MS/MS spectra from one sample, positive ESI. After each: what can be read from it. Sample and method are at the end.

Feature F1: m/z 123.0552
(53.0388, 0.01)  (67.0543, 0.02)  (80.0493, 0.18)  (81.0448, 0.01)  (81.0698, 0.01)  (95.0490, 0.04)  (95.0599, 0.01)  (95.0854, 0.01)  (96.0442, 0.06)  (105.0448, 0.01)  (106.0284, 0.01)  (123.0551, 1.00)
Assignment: Fragment formulas: 96.0442 C5H6NO+, 80.0493 C5H6N+, 67.0543 C5H7+. Composition C6H7N2O+; not identified further. Likely class: Pyridines and derivatives. Possibly formed in the source. Retention time: 76 s.

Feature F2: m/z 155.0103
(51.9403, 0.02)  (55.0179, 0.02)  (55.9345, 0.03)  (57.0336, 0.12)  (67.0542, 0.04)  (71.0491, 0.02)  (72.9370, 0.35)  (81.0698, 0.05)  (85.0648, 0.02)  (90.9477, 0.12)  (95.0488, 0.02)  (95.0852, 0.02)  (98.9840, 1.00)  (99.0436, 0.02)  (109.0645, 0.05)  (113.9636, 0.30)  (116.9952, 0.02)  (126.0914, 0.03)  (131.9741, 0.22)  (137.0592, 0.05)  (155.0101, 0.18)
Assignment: Fragments: 98.9840 H4O4P+, 57.0336 C3H5O+. Composition C3H8O5P+; not identified further. Retention time: 183 s.
Possible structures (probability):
Glycerol 3-phosphate, O=P(O)(O)OCC(O)CO as [M+H-H2O]+: 30%
glycerol 1,2-cyclic phosphate, O=P1(O)OCC(CO)O1 as [M+H]+: 3%
not listed: 67%

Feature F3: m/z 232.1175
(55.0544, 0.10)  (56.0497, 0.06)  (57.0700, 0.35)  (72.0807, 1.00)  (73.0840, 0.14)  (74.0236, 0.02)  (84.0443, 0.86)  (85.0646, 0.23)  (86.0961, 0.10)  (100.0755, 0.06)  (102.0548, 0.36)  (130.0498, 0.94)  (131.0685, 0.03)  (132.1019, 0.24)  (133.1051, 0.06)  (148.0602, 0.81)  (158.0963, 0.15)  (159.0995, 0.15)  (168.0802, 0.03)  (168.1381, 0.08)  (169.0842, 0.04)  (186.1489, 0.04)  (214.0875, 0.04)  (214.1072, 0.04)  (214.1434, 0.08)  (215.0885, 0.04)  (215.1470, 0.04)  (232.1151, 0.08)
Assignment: Assigned ions: 148.0602 C5H10NO4+, 130.0498 C5H8NO3+, 102.0548 C4H8NO2+, 84.0443 C4H6NO+, 72.0807 C4H10N+, 57.0700 C4H9+. Likely formula C10H17NO5 ([M+H]+, ion C10H18NO5+). Likely class: Carboxylic acids and derivatives. Retention time: 220 s.
Possible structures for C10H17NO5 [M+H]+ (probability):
CC(C)CC(=O)NC(CCC(=O)O)C(=O)O: 24%
aminoadipic-acid-C4:0, CCCC(=O)NC(CCCC(=O)O)C(=O)O: 4%
Glu-C5:0, CCCCC(=O)NC(CCC(=O)O)C(=O)O (in silico): 3%
not listed: 69%

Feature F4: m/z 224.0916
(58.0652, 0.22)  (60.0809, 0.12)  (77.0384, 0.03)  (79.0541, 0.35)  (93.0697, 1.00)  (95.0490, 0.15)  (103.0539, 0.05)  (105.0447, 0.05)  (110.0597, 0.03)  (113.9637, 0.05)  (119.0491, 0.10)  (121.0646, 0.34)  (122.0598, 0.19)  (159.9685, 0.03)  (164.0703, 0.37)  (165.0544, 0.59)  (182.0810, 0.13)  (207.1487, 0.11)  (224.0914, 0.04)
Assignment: Main product ions: 165.0544 C9H9O3+, 164.0703 C9H10NO2+, 93.0697 C7H9+, 79.0541 C6H7+. Likely formula C11H13NO4 ([M+H]+, ion C11H14NO4+). Retention time: 222 s.

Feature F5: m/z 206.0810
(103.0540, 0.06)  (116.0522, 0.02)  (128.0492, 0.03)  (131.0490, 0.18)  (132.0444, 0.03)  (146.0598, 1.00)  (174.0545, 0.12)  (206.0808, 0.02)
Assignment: Fragment formulas: 174.0545 C10H8NO2+, 146.0598 C9H8NO+, 131.0490 C9H7O+, 103.0540 C8H7+. Composition C11H12NO3+; not identified further. Retention time: 278 s.
Possible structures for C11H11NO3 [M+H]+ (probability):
N-Cinnamoylglycine, O=C(O)CNC(=O)C=Cc1ccccc1: 10%
not listed: 90%

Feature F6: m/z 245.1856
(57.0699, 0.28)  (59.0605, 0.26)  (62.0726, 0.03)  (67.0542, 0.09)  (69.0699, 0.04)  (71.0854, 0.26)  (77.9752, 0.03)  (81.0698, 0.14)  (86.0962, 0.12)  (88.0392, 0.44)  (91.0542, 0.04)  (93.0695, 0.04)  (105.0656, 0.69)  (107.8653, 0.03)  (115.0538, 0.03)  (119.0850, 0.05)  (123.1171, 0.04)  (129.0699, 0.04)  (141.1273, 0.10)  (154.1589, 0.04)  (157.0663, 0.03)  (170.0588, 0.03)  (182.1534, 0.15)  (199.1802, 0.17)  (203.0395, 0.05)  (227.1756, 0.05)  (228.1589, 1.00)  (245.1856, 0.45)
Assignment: Main product ions: 228.1589 C12H22NO3+, 105.0656 C3H9N2O2+, 88.0392 C3H6NO2+. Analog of Asn-C9:0 (CCCCCCCCC(=O)NC(CC(N)=O)C(=O)O); mass difference -27.9949, -CO. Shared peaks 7, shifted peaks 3. Ion C12H25N2O3+, neutral C12H24N2O3. Treat the relationship as a lead only. Retention time: 297 s.

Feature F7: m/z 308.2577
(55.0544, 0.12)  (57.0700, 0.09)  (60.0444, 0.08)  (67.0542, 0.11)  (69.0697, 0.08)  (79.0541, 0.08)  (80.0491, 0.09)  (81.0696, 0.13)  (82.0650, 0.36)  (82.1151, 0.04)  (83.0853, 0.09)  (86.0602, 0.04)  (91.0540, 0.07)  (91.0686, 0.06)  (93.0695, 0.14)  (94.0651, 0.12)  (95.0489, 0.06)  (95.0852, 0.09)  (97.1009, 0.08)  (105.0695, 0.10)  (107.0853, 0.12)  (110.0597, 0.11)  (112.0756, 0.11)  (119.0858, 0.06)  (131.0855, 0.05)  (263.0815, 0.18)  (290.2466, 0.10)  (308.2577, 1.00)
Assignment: Composition C19H34NO2+; not identified further. Another ion of the same compound would help confirm this. Retention time: 301 s.

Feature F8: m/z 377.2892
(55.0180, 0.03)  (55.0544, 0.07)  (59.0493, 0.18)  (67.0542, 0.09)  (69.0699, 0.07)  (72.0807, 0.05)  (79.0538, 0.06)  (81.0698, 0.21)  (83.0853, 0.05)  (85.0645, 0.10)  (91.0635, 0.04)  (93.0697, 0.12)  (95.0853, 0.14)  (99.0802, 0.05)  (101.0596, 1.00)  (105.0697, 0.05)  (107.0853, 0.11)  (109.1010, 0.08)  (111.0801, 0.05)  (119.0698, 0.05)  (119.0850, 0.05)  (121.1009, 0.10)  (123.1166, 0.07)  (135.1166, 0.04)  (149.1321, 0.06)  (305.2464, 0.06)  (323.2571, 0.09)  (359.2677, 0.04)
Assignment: Main product ions: 101.0596 C5H9O2+, 81.0698 C6H9+. Likely formula C20H40O6 ([M+H]+, ion C20H41O6+). Retention time: 312 s.

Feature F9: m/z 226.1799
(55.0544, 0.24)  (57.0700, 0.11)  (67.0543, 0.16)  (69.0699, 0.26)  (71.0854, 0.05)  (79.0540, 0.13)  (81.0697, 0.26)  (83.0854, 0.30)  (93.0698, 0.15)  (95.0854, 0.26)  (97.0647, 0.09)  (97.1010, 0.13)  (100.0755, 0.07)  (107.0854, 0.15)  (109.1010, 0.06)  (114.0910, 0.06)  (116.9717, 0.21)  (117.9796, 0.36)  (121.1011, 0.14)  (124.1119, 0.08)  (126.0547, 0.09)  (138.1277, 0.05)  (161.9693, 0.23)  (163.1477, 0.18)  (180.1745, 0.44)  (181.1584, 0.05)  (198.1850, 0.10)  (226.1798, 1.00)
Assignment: Assigned ions: 180.1745 C12H22N+, 95.0854 C7H11+, 83.0854 C6H11+. Composition C13H24NO2+; not identified further. Retention time: 322 s.

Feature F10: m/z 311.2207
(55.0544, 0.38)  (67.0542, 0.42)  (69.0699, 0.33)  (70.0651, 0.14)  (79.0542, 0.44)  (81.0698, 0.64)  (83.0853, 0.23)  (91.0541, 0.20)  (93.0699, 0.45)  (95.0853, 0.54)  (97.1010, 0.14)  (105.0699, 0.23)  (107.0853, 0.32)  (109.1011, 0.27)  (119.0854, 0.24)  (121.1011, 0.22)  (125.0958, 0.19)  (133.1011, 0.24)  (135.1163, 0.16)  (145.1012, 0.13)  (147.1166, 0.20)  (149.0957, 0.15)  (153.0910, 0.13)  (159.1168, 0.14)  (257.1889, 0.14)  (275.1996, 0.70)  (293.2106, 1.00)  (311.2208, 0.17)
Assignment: The precursor loses H2O (water) to 293.2106, H4O2 (two waters) to 275.1996. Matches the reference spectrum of FA 18:2;O3: C18H32O5, ion [M+H-H2O]+. Retention time: 329 s.

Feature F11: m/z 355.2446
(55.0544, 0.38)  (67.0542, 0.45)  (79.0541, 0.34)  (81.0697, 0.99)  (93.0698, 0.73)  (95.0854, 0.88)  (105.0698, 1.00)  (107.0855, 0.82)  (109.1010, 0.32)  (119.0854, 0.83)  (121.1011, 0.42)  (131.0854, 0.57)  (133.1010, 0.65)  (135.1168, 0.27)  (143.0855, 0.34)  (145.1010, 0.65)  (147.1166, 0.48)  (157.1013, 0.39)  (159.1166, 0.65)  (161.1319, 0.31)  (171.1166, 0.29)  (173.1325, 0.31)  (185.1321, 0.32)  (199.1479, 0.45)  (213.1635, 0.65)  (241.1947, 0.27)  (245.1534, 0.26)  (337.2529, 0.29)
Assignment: Likely formula C18H36O5 ([M+Na]+, ion C18H36NaO5+). Another ion of the same compound would help confirm this. Retention time: 342 s.

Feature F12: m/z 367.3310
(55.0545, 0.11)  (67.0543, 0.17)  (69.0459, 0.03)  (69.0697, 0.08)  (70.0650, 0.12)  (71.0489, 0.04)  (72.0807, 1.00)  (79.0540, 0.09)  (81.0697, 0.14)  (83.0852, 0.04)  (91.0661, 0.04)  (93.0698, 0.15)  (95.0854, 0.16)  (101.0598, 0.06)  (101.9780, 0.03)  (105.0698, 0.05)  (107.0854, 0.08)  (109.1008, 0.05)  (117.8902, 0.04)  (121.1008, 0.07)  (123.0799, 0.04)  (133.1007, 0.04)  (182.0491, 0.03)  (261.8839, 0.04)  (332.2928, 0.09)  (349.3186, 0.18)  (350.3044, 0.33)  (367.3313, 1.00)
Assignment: Composition C22H43N2O2+; not identified further. Retention time: 348 s.

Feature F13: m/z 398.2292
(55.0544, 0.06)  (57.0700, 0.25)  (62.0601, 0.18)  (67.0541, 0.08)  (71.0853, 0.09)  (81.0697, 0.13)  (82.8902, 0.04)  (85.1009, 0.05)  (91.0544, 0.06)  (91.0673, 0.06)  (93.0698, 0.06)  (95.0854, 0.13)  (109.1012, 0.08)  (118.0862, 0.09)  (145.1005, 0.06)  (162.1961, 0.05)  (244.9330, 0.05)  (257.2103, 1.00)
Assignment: Fragments: 257.2103 C15H29O3+, 118.0862 C5H12NO2+, 95.0854 C7H11+, 81.0697 C6H9+, 62.0601 C2H8NO+, 57.0700 C4H9+. Lipid: LPE 12:0 (C17H36NO7P, [M+H]+). Retention time: 371 s.

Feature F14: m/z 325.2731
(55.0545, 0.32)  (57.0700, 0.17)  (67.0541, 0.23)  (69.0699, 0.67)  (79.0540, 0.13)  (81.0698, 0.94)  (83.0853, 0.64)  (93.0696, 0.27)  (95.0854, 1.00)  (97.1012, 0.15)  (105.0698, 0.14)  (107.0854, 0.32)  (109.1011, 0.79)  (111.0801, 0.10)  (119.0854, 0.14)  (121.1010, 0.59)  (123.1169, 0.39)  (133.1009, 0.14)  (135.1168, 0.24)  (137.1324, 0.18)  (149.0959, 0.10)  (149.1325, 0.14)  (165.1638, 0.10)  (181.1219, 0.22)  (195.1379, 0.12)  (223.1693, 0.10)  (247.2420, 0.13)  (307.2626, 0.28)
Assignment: Main product ions: 109.1011 C8H13+, 95.0854 C7H11+, 81.0698 C6H9+, 69.0699 C5H9+. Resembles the [M+H]+ spectrum of FA 20:3 (m/z 307.2632); the precursor differs by +H2O. (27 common, 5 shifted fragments) Ion formula C20H37O3+. Most simply water added: a hydrated form, or a less dehydrated ion of the same compound, position undetermined. The link is tentative. Retention time: 382 s.

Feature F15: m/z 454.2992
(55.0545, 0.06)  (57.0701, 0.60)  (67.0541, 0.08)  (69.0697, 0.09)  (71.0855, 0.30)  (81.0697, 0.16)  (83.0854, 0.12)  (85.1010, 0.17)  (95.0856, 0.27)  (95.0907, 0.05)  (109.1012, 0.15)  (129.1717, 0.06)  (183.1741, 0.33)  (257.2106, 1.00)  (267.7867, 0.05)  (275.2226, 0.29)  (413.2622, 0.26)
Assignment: Fragment formulas: 257.2106 C15H29O3+, 57.0701 C4H9+. Composition C21H44NO9+; not identified further. Likely class: Glycerolipids. Retention time: 389 s.

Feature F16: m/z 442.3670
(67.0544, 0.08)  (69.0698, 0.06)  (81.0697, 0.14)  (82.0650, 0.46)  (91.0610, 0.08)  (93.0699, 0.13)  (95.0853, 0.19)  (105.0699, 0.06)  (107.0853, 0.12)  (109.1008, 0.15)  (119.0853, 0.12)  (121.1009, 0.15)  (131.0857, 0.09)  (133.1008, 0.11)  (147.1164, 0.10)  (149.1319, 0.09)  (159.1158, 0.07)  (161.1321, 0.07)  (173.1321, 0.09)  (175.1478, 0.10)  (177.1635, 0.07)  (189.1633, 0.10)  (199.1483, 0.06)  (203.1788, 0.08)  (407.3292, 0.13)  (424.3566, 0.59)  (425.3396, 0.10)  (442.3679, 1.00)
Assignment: Main product ions: 424.3566 C29H46NO+, 121.1009 C9H13+, 109.1008 C8H13+, 95.0853 C7H11+, 82.0650 C5H8N+, 81.0697 C6H9+. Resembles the [M+H-2H2O]+ spectrum of Protopanaxatriol (CC(C)=CCCC(C)(O)C1CCC2(C)C1C(O)CC1C3(C)CCC(O)C(C)(C)C3C(O)CC12C, m/z 441.3727); the precursor differs by +N -CH. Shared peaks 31, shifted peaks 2. That gives C29H48NO2+. The link is tentative. Retention time: 474 s.

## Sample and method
Species: Mus musculus
Instrument: Q Exactive
Study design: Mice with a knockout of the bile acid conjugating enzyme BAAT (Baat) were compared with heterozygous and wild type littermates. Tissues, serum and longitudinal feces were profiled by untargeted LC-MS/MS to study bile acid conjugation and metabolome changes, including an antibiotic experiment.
Extract: 70% methanol
Genotype: heterozygous Baat knockout
Material: feces
Study: BAAT knockout mouse metabolome
Tags: Mouse, bile acid, BAAT
